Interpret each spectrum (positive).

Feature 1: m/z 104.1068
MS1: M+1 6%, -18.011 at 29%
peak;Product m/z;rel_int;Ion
1;50.9294;34;
2;56.9530;30;
3;58.0656;292;C3H8N+ (loss of C2H6O)
4;60.0812;427;C3H10N+ (loss of C2H4O)
5;91.9482;45;
6;91.9529;53;
7;104.1073;1000;C5H14NO+ precursor
Interpretation: The ion is C5H14NO+. Likely class: Organonitrogen compounds. Retention 4.8 min. CE 53.

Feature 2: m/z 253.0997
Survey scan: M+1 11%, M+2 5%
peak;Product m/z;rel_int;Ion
1;79.0546;180;C6H7+ (loss of C6H10N2O2S)
2;91.0545;256;C7H7+ (loss of C5H10N2O2S)
3;93.0702;153;C7H9+ (loss of C5H8N2O2S)
4;95.0494;227;C6H7O+ (loss of C6H10N2OS)
5;103.0545;632;C8H7+ (loss of C4H10N2O2S)
6;105.0704;280;C8H9+ (loss of C4H8N2O2S)
7;108.0809;112;C7H10N+ (loss of C5H7NO2S)
8;117.0575;413;C8H7N+•
9;118.0653;115;C8H8N+ (loss of C4H9NO2S)
10;120.0813;427;C8H10N+ (loss of C4H7NO2S)
11;121.0651;96;C8H9O+ (loss of C4H8N2OS)
12;130.0658;636;C9H8N+ (loss of C3H9NO2S)
13;131.0733;217;C9H9N+•
14;132.0815;687;C9H10N+ (loss of C3H7NO2S)
15;147.0917;84;C9H11N2+ (loss of C3H6O2S)
16;148.0224;149;C8H6NS+ (loss of C4H11NO2)
17;162.0383;156;C9H8NS+ (loss of C3H9NO2)
18;164.0534;185;C9H10NS+ (loss of C3H7NO2)
19;179.0642;152;C9H11N2S+ (loss of C3H6O2)
20;180.0485;299;C9H10NOS+ (loss of C3H7NO)
21;191.0641;678;C10H11N2S+ (loss of C2H6O2)
22;253.1013;1000;C12H17N2O2S+ precursor
Interpretation: Likely formula C12H16N2O2S ([M+H]+, ion C12H17N2O2S+). Retention 5.0 min. CE 53.

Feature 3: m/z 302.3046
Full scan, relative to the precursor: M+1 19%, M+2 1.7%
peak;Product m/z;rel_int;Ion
1;57.0704;874;C4H9+
2;58.0211;251;
3;70.0655;1000;C4H8N+
4;71.0689;366;
5;88.0758;903;C4H10NO+
6;89.0794;625;
7;103.0946;312;
8;107.1086;264;
9;173.0402;314;
10;286.3016;378;
Interpretation: The ion is C18H40NO2+. Retention 4.3 min. CE 53.
Candidates, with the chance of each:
  2,2'-(Tetradecylimino)diethanol, CCCCCCCCCCCCCCN(CCO)CCO as [M+H]+, p=0.17
  stearic acid, CCCCCCCCCCCCCCCCCC(=O)O as [M+NH4]+, p=0.06
  none of these, p=0.77

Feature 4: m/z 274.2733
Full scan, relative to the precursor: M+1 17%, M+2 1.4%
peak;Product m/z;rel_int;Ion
1;57.0704;669;C4H9+
2;70.0654;1000;C4H8N+
3;88.0761;630;C4H10NO+ (loss of C12H26O)
4;89.0792;418;
5;215.7736;277;
6;218.7598;277;
7;258.2710;415;
Interpretation: The ion is C16H36NO2+. Retention 4.4 min. CE 53.
Candidates, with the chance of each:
  Lauryldiethanolamine, CCCCCCCCCCCCN(CCO)CCO as [M+H]+, p=0.31
  2-[2-ethyldecyl(2-hydroxyethyl)amino]ethanol, CCCCCCCCC(CC)CN(CCO)CCO as [M+H]+, p=0.05
  Palmitic acid, CCCCCCCCCCCCCCCC(=O)O as [M+NH4]+, p=0.04
  none of these, p=0.60

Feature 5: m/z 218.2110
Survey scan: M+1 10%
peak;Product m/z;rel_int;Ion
1;57.0702;210;C4H9+ (loss of C8H19NO2)
2;71.0859;170;C5H11+ (loss of C7H17NO2)
3;156.1751;1000;C10H22N+ (loss of C2H6O2)
4;218.2118;858;C12H28NO2+ precursor
Interpretation: Likely formula C12H27NO2 ([M+H]+, ion C12H28NO2+). Retention 4.6 min. CE 53.

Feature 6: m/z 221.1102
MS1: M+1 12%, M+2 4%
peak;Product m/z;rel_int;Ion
1;58.0656;49;C3H8N+ (loss of C9H9NS)
2;62.0063;68;CH4NS+ (loss of C11H13N)
3;67.0420;18;
4;71.9905;213;C2H2NS+ (loss of C10H15N)
5;73.0109;67;C3H5S+ (loss of C9H12N2)
6;75.0265;17;C3H7S+ (loss of C9H10N2)
7;79.0545;62;
8;90.0375;340;C3H8NS+ (loss of C9H9N)
9;91.0544;16;
10;95.0494;31;
11;100.0218;19;C4H6NS+ (loss of C8H11N)
12;103.0545;57;C8H7+ (loss of C4H10N2S)
13;105.0702;119;C8H9+ (loss of C4H8N2S)
14;106.0655;65;C7H8N+ (loss of C5H9NS)
15;120.0811;65;C8H10N+ (loss of C4H7NS)
16;121.0889;41;C8H11N+•
17;130.0657;27;C9H8N+ (loss of C3H9NS)
18;131.0736;21;
19;132.0683;16;
20;147.0919;46;C9H11N2+ (loss of C3H6S)
21;164.0533;124;C9H10NS+ (loss of C3H7N)
22;221.1113;1000;C12H17N2S+ precursor
Interpretation: [M+H]+, C12H16N2S, N1=C(Nc2c(C)cccc2C)SCCC1, Xylazine [level 2]. (Benzenoids / Benzene and substituted derivatives). Retention 4.4 min. CE 53.

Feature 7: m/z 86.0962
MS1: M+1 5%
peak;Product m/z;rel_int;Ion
1;56.0500;483;C3H6N+ (loss of C2H6)
2;58.0040;90;
3;58.0655;405;C3H8N+ (loss of C2H4)
4;71.0732;1000;
5;86.0967;808;C5H12N+ precursor
Interpretation: The ion is C5H12N+. Retention 5.0 min. CE 53.

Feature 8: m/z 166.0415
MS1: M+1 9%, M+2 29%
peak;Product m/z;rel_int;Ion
1;89.0389;373;C7H5+ (loss of C2H4ClN)
2;90.0468;156;C7H6+•
3;98.9999;216;C5H4Cl+ (loss of C4H5N)
4;125.0157;1000;C7H6Cl+ (loss of C2H3N)
Interpretation: The ion is C9H9ClN+. Likely class: Benzene and substituted derivatives. Retention 5.1 min. CE 53.

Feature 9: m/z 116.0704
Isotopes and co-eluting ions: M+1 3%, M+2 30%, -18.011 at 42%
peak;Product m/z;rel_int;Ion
1;55.0548;318;C4H7+ (loss of CH3NO2)
2;58.0656;143;C3H8N+ (loss of C2H2O2)
3;59.0733;121;
4;72.0810;1000;C4H10N+ (loss of CO2)
5;93.8715;114;
6;111.1093;117;
Interpretation: The ion is C5H10NO2+. Retention 4.8 min. CE 53.

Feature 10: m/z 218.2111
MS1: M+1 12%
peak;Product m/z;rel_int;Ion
1;57.0704;562;C4H9+ (loss of C8H19NO2)
2;70.0655;745;
3;71.0688;548;
4;88.0759;1000;
5;106.0868;535;
6;125.0828;272;
7;201.2046;404;
8;203.1433;345;
Interpretation: The ion is C12H28NO2+. Retention 4.8 min. CE 53.

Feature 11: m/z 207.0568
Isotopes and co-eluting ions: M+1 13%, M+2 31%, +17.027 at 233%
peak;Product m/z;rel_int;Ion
1;67.0547;57;C5H7+ (loss of C7H5ClO)
2;89.0390;117;C7H5+ (loss of C5H7ClO)
3;95.0494;72;C6H7O+ (loss of C6H5Cl)
4;99.0000;59;C5H4Cl+ (loss of C7H8O)
5;102.0469;72;
6;115.0546;128;C9H7+ (loss of C3H5ClO)
7;116.0625;126;C9H8+•
8;125.0156;1000;C7H6Cl+ (loss of C5H6O)
9;128.0626;99;
10;129.0702;124;C10H9+ (loss of C2H3ClO)
11;138.9952;60;C7H4ClO+ (loss of C5H8)
12;141.0102;63;C7H6ClO+ (loss of C5H6)
13;151.0316;56;C9H8Cl+ (loss of C3H4O)
14;163.0325;55;
15;165.0109;138;C9H6ClO+ (loss of C3H6)
16;179.0625;80;C11H12Cl+ (loss of CO)
17;207.0575;222;C12H12ClO+ precursor
Interpretation: The ion is C12H12ClO+. Retention 5.0 min. CE 53.

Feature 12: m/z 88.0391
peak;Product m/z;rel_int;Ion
1;70.0654;77;
2;71.0131;1000;C3H3O2+ (loss of NH3)
3;78.9859;42;
4;88.0394;209;C3H6NO2+ precursor
Interpretation: The ion is C3H6NO2+. Retention 4.4 min. CE 53.

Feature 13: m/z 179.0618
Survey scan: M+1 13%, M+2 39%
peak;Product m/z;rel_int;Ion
1;89.0388;194;C7H5+ (loss of C4H7Cl)
2;90.0466;54;
3;98.9999;86;C5H4Cl+ (loss of C6H8)
4;116.0626;40;
5;125.0156;1000;C7H6Cl+ (loss of C4H6)
6;129.0705;53;C10H9+ (loss of CH3Cl)
7;179.0631;154;C11H12Cl+ precursor
Interpretation: The ion is C11H12Cl+. Likely class: Benzene and substituted derivatives. May be an in-source fragment. Retention 4.4 min. CE 53.

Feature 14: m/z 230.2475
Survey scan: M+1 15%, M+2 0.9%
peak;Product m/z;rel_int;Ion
1;57.0703;1000;C4H9+ (loss of C10H23NO)
2;91.9506;730;
3;132.0332;446;
4;198.2214;457;C13H28N+ (loss of CH4O)
Interpretation: The ion is C14H32NO+. Retention 4.5 min. CE 53.

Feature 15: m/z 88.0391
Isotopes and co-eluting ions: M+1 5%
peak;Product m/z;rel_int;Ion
1;61.0775;40;
2;70.0291;43;C3H4NO+ (loss of H2O)
3;70.0655;55;
4;71.0131;1000;C3H3O2+ (loss of NH3)
5;88.0394;191;C3H6NO2+ precursor
Interpretation: The ion is C3H6NO2+. Retention 4.8 min. CE 53.

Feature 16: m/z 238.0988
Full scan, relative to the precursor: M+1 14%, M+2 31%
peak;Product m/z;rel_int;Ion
1;89.0388;101;C7H5+ (loss of C6H12ClNO)
2;98.9999;51;C5H4Cl+ (loss of C8H13NO)
3;115.0545;85;C9H7+ (loss of C4H10ClNO)
4;116.0624;71;
5;125.0157;1000;C7H6Cl+ chlorobenzyl
6;128.0624;112;C10H8+•
7;129.0702;65;C10H9+ (loss of C3H8ClNO)
8;163.0312;54;C10H8Cl+ (loss of C3H9NO)
9;179.0626;77;
10;207.0576;53;
11;220.0892;78;
12;238.0998;199;C13H17ClNO+ precursor
Interpretation: C13H16ClNO, seen as [M+H]+. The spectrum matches Ketamine, CNC1(c2ccccc2Cl)CCCCC1=O (MSI level 2). Retention 4.4 min. CE 53.

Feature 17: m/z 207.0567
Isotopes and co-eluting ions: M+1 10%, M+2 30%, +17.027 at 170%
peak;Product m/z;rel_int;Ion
1;67.0547;65;C5H7+ (loss of C7H5ClO)
2;89.0389;135;C7H5+ (loss of C5H7ClO)
3;91.9491;71;
4;95.0493;102;C6H7O+ (loss of C6H5Cl)
5;98.9998;41;C5H4Cl+ (loss of C7H8O)
6;102.0467;50;
7;115.0546;116;C9H7+ (loss of C3H5ClO)
8;116.0626;81;
9;125.0157;1000;C7H6Cl+ (loss of C5H6O)
10;128.0623;117;C10H8+•
11;129.0701;75;C10H9+ (loss of C2H3ClO)
12;138.9963;46;
13;141.0111;57;C7H6ClO+ (loss of C5H6)
14;144.0946;58;
15;151.0318;50;C9H8Cl+ (loss of C3H4O)
16;153.0699;58;C12H9+ (loss of H3ClO)
17;165.0106;92;C9H6ClO+ (loss of C3H6)
18;179.0632;109;C11H12Cl+ (loss of CO)
19;207.0576;282;C12H12ClO+ precursor
Interpretation: The ion is C12H12ClO+. Retention 4.7 min. CE 53.

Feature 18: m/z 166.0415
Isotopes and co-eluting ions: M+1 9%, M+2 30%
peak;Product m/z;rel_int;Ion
1;61.0022;45;
2;63.0233;69;C5H3+ (loss of C4H6ClN)
3;89.0388;348;C7H5+ (loss of C2H4ClN)
4;90.0466;99;
5;91.9483;47;
6;91.9537;41;
7;99.0001;239;C5H4Cl+ (loss of C4H5N)
8;125.0156;1000;C7H6Cl+ (loss of C2H3N)
Interpretation: The ion is C9H9ClN+. Likely class: Benzene and substituted derivatives. Retention 4.7 min. CE 53.

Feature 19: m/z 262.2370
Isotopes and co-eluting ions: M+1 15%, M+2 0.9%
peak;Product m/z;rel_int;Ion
1;57.0704;202;C4H9+
2;58.0655;78;C3H8N+
3;62.0916;79;
4;70.0654;224;C4H8N+ (loss of C10H24O3)
5;88.0759;350;C4H10NO+ (loss of C10H22O2)
6;102.0919;125;C5H12NO+ (loss of C9H20O2)
7;177.8579;75;
8;200.2017;332;C12H26NO+ (loss of C2H6O2)
9;214.2179;140;C13H28NO+ (loss of CH4O2)
10;262.2388;1000;C14H32NO3+ precursor
Interpretation: The ion is C14H32NO3+. Retention 5.1 min. CE 53.

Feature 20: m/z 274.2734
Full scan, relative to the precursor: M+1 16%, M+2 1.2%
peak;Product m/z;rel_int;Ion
1;57.0703;1000;C4H9+
2;70.0655;967;
3;71.0689;313;
4;88.0760;659;
5;91.9505;753;
6;147.1570;464;
Interpretation: The ion is C16H36NO2+. Retention 4.6 min. CE 53.

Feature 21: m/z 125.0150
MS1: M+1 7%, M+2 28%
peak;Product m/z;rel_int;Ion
1;67.8846;62;
2;85.0809;61;
3;89.0388;325;C7H5+ (loss of HCl)
4;90.0466;91;C7H6+•
5;91.9487;102;
6;92.0463;65;
7;98.9998;221;C5H4Cl+ (loss of C2H2)
8;125.0157;1000;C7H6Cl+ precursor
Interpretation: The ion is C7H6Cl+. Retention 4.3 min. CE 53.

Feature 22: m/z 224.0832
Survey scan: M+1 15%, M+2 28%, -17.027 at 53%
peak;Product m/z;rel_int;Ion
1;56.9427;46;
2;89.0388;102;
3;115.0546;89;C9H7+ (loss of C3H8ClNO)
4;116.0625;109;C9H8+•
5;125.0156;1000;C7H6Cl+ (loss of C5H9NO)
6;128.0622;97;
7;129.0703;94;C10H9+ (loss of C2H6ClNO)
8;152.0627;43;
9;153.0706;68;
10;163.0312;60;C10H8Cl+ (loss of C2H7NO)
11;165.0110;47;C9H6ClO+ (loss of C3H9N)
12;179.0629;92;C11H12Cl+ (loss of CH3NO)
13;207.0578;145;C12H12ClO+ (loss of NH3)
14;224.0842;49;C12H15ClNO+ precursor
Interpretation: Tentative: Norketamine (C12H14ClNO, [M+H]+), NC1(c2ccccc2Cl)CCCCC1=O, or a close isomer. Retention 4.8 min. CE 53.

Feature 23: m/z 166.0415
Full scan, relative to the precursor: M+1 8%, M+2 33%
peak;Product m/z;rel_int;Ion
1;63.0234;47;C5H3+ (loss of C4H6ClN)
2;89.0388;298;C7H5+ (loss of C2H4ClN)
3;90.0467;135;C7H6+•
4;98.9999;156;C5H4Cl+ (loss of C4H5N)
5;125.0157;1000;C7H6Cl+ (loss of C2H3N)
Interpretation: The ion is C9H9ClN+. Likely class: Benzene and substituted derivatives. Retention 4.3 min. CE 53.

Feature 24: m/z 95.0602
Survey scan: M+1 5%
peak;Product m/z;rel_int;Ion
1;54.0344;1000;C3H4N+ (loss of C2H3N)
Interpretation: The ion is C5H7N2+. May be an in-source fragment. Retention 4.7 min. CE 53.

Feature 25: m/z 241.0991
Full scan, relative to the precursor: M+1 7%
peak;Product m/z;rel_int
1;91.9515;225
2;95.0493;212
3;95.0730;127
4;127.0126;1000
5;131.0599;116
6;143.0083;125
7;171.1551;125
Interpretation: Not annotated. Retention 4.9 min. CE 53.

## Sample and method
Species: Rattus norvegicus
Mass spectrometer: Thermo Q Exactive Orbitrap
Study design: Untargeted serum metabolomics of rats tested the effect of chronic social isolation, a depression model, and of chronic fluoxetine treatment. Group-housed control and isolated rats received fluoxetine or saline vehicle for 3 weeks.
Treatment: vehicle (saline)
Health: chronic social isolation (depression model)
Material: serum
Time: 3 weeks treatment
This injection: group: Chronic social isolation
Project: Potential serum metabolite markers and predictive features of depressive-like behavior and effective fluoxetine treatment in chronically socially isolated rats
